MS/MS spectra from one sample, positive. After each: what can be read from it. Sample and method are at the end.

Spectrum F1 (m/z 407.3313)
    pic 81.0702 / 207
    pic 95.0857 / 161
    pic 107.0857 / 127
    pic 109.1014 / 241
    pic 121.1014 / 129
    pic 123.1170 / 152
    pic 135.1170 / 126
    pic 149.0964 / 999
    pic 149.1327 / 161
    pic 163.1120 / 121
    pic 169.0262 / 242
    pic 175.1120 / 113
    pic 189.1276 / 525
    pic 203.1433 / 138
Composition C29H43O+; not identified further. Another ion of the same compound would help confirm this. Estimated probability 0.90. Retention 5.8 min.
Fragment ions: 81.0702 C6H9+; 95.0857 C7H11+; 107.0857 C8H11+; 109.1014 C8H13+; 123.1170 C9H15+; 149.0964 C10H13O+; 149.1327 C11H17+; 163.1120 C11H15O+; 175.1120 C12H15O+; 189.1276 C13H17O+; 203.1433 C14H19O+

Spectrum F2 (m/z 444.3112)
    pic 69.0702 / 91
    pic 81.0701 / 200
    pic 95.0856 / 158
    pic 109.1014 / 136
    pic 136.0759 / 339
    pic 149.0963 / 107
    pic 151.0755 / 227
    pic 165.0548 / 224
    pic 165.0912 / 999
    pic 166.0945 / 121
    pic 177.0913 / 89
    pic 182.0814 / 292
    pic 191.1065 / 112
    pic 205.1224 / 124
[M+H]+ of C27H41NO4. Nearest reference: FA 18:2 amide of tyrosine; the fit is partial. Belongs to N-acyl amide. Retention 5.9 min.
Fragment ions: 69.0702 C5H9+; 81.0701 C6H9+; 95.0856 C7H11+; 109.1014 C8H13+; 136.0759 C8H10NO+; 149.0963 C10H13O+; 165.0548 C9H9O3+; 165.0912 C10H13O2+; 177.0913 C11H13O2+; 182.0814 C9H12NO3+; 191.1065 C12H15O2+; 205.1224 C13H17O2+

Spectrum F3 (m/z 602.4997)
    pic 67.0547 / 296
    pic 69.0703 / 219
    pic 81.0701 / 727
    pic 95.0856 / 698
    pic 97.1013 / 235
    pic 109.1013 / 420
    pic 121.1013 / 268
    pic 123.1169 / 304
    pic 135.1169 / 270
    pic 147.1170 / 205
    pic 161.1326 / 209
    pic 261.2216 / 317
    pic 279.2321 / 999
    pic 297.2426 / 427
Composition C34H68NO7+; not identified further. Estimated probability 0.94. Retention 5.9 min.
Fragment ions: 67.0547 C5H7+; 69.0703 C5H9+; 81.0701 C6H9+; 95.0856 C7H11+; 97.1013 C7H13+; 109.1013 C8H13+; 123.1169 C9H15+; 147.1170 C11H15+; 161.1326 C12H17+; 261.2216 C18H29O+; 279.2321 C18H31O2+; 297.2426 C18H33O3+

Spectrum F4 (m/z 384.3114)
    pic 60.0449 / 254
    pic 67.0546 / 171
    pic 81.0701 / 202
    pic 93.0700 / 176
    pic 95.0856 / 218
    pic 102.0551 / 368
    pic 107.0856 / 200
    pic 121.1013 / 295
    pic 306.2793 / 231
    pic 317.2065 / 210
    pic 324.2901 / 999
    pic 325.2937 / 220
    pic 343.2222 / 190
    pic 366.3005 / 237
Composition C22H42NO4+; not identified further. Estimated probability 1.00. Retention 5.9 min.
Fragment ions: 60.0449 C2H6NO+; 67.0546 C5H7+; 81.0701 C6H9+; 93.0700 C7H9+; 95.0856 C7H11+; 102.0551 C4H8NO2+; 107.0856 C8H11+; 306.2793 C20H36NO+ (loss of C2H6O3); 324.2901 C20H38NO2+ (loss of C2H4O2); 366.3005 C22H40NO3+ (loss of H2O)

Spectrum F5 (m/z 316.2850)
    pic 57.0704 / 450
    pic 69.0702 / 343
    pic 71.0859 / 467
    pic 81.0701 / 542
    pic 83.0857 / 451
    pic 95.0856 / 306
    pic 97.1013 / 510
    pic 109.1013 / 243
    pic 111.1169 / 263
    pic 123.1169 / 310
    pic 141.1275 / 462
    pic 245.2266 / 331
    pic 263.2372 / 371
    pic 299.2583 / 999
Level 3: related to the [M+NH4]+ ion of Neodihydroprotolichesterinic acid, CC1C(=O)OC(CCCCCCCCCC(C)(C)C)C1C(=O)O, with -CO (-27.9949 Da). Ion C18H38NO3+, neutral C18H34O3. The formula is firmer than the structure. Retention 5.9 min.
Fragment ions: 57.0704 C4H9+; 69.0702 C5H9+; 71.0859 C5H11+; 81.0701 C6H9+; 83.0857 C6H11+; 95.0856 C7H11+; 97.1013 C7H13+; 109.1013 C8H13+; 111.1169 C8H15+; 123.1169 C9H15+; 245.2266 C18H29+ (loss of H9NO3); 263.2372 C18H31O+ (loss of 2 H2O + NH3); 299.2583 C18H35O3+ (loss of NH3)

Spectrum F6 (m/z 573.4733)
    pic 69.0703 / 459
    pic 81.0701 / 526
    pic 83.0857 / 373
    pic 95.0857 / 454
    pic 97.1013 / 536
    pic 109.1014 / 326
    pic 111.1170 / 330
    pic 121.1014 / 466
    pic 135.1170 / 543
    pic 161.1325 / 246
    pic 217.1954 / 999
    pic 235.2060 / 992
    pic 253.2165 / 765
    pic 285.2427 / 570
Ion C33H65O7+, likely [M+H]+ of C33H64O7; structure open. Estimated probability 0.77. Retention 5.9 min.
Fragment ions: 69.0703 C5H9+; 81.0701 C6H9+; 83.0857 C6H11+; 95.0857 C7H11+; 97.1013 C7H13+; 109.1014 C8H13+; 111.1170 C8H15+; 161.1325 C12H17+; 217.1954 C16H25+; 235.2060 C16H27O+; 253.2165 C16H29O2+; 285.2427 C17H33O3+

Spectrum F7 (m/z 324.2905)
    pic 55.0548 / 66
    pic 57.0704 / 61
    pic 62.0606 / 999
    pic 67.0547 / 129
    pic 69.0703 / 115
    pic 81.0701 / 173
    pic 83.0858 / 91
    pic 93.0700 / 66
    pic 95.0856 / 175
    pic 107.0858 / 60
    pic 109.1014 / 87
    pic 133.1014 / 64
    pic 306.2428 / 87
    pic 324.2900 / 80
Lipid NAE 18:2 (C20H37NO2, [M+H]+); chains and positions are not fixed. Estimated probability 0.96. Retention 6.0 min.
Fragment ions: 55.0548 C4H7+; 57.0704 C4H9+; 62.0606 C2H8NO+; 67.0547 C5H7+; 69.0703 C5H9+; 81.0701 C6H9+; 83.0858 C6H11+; 93.0700 C7H9+; 95.0856 C7H11+; 107.0858 C8H11+; 109.1014 C8H13+; 324.2900 precursor

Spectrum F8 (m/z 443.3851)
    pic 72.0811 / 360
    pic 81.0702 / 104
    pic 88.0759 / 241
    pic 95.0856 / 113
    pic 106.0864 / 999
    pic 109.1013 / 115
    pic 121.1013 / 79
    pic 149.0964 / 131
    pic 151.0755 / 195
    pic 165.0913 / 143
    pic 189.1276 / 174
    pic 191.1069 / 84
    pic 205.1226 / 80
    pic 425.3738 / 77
Formula C25H50N2O4 ([M+H]+), rings plus double bonds: 2. No structure assigned. Retention 6.0 min.
Fragment ions: 72.0811 C4H10N+; 81.0702 C6H9+; 88.0759 C4H10NO+; 95.0856 C7H11+; 106.0864 C4H12NO2+; 109.1013 C8H13+; 149.0964 C10H13O+; 151.0755 C9H11O2+; 165.0913 C10H13O2+; 189.1276 C13H17O+; 191.1069 C12H15O2+; 205.1226 C13H17O2+; 425.3738 C25H49N2O3+ (loss of H2O)

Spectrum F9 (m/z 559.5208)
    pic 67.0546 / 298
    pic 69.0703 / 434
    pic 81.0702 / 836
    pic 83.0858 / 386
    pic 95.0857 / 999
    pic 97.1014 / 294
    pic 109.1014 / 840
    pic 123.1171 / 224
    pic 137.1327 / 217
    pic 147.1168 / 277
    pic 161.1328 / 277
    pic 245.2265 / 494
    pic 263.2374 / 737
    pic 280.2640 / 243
Composition C36H67N2O2+; not identified further. Estimated probability 0.95. Retention 6.0 min.
Fragment ions: 67.0546 C5H7+; 69.0703 C5H9+; 81.0702 C6H9+; 83.0858 C6H11+; 95.0857 C7H11+; 97.1014 C7H13+; 109.1014 C8H13+; 123.1171 C9H15+; 137.1327 C10H17+; 147.1168 C11H15+; 161.1328 C12H17+; 245.2265 C18H29+; 263.2374 C18H31O+; 280.2640 C18H34NO+

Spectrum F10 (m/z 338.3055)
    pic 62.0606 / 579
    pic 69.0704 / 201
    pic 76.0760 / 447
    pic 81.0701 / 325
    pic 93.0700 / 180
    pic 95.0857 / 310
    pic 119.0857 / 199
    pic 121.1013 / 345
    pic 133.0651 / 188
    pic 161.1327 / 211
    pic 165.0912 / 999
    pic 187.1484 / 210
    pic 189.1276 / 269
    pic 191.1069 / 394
NAE 19:2, C21H39NO2, [M+H]+; N-acylethanolamine by its class-specific fragments. Retention 6.1 min.
Fragment ions: 62.0606 C2H8NO+; 69.0704 C5H9+; 76.0760 C3H10NO+; 81.0701 C6H9+; 93.0700 C7H9+; 95.0857 C7H11+; 119.0857 C9H11+; 133.0651 C9H9O+; 161.1327 C12H17+; 165.0912 C10H13O2+

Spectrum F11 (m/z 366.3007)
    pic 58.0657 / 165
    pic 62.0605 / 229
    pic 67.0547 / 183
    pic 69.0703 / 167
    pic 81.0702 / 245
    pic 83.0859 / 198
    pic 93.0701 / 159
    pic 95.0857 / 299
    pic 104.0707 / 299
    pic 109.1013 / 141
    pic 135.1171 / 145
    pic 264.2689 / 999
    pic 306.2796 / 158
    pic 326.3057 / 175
Composition C22H40NO3+; not identified further. Estimated probability 0.99. Retention 6.1 min.
Ranked candidates for C22H41NO4 [M+H-H2O]+: [(E,2S,3R)-2-acetamido-3-hydroxyoctadec-4-enyl] acetate, CCCCCCCCCCCCCC=CC(O)C(COC(C)=O)NC(C)=O, p=9%; [(E)-2-acetamido-1-hydroxyoctadec-4-en-3-yl] acetate, CCCCCCCCCCCCCC=CC(OC(C)=O)C(CO)NC(C)=O, p=7%; none of these, p=84%
Fragment ions: 58.0657 C3H8N+; 62.0605 C2H8NO+; 67.0547 C5H7+; 69.0703 C5H9+; 81.0702 C6H9+; 83.0859 C6H11+; 93.0701 C7H9+; 95.0857 C7H11+; 104.0707 C4H10NO2+; 109.1013 C8H13+; 264.2689 C18H34N+; 306.2796 C20H36NO+ (loss of C2H4O2)

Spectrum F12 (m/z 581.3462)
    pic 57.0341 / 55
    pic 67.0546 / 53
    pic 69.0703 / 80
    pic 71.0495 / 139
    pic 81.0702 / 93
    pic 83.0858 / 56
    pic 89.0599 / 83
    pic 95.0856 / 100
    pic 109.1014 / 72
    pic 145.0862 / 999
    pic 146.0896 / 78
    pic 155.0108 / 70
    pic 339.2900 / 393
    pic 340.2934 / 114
Ion C28H54O10P+, likely [M+H]+ of C28H53O10P; structure open. Estimated probability 0.94. Retention 6.2 min.
Fragment ions: 57.0341 C3H5O+; 67.0546 C5H7+; 69.0703 C5H9+; 71.0495 C4H7O+; 81.0702 C6H9+; 83.0858 C6H11+; 89.0599 C4H9O2+; 95.0856 C7H11+; 109.1014 C8H13+; 145.0862 C7H13O3+; 155.0108 C3H8O5P+; 339.2900 C21H39O3+

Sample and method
Source: Mus musculus
Acquired on: Q Exactive
Material: feces
Method: C18 positive mode DDA Q Exactive
Study: Maternal Infant Mouse Antibiotics
